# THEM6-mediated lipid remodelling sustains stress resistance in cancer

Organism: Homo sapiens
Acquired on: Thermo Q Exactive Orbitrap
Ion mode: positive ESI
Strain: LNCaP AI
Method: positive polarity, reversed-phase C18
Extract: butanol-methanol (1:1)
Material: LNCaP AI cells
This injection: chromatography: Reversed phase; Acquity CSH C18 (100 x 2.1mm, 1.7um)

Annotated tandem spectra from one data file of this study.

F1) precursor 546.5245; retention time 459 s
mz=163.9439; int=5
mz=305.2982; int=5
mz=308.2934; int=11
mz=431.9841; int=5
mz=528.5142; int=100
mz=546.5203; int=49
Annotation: Ion formula C36H68NO2+; adduct and structure open.

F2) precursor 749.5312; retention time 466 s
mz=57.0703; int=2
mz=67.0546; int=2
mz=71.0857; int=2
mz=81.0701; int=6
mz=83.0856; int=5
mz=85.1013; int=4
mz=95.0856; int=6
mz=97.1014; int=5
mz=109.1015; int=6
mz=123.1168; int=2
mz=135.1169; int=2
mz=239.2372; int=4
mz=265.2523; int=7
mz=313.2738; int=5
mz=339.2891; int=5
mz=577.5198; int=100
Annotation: Fragments: 577.5198 C37H69O4+, 265.2523 C18H33O+, 95.0856 C7H11+, 81.0701 C6H9+. C40H78O10P+; most likely C40H77O10P as [M+H]+. No structure assigned. Class: Glycerophospholipids.

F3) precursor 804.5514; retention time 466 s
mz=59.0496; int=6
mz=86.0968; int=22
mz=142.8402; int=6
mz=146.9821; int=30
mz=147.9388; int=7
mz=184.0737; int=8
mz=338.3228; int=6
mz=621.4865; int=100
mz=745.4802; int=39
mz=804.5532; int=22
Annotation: Fragments: 745.4802 C41H71NaO8P+, 146.9821 C2H5NaO4P+. C44H80NNaO8P+; most likely C44H80NO8P as [M+Na]+. No structure assigned. Class: Glycerophospholipids.

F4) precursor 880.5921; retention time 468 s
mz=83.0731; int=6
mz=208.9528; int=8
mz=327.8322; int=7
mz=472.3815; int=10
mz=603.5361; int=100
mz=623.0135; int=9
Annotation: [M+NH4]+ of PI 36:2, C45H83O13P (rule-based lipid annotation).

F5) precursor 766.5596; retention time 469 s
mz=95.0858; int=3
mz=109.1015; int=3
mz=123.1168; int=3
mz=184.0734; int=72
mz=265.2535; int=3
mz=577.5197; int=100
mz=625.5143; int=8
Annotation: Fragments: 577.5197 C37H69O4+, 184.0734 C5H15NO4P+. Ion formula C40H81NO10P+; adduct and structure open. Class: Glycerophospholipids.
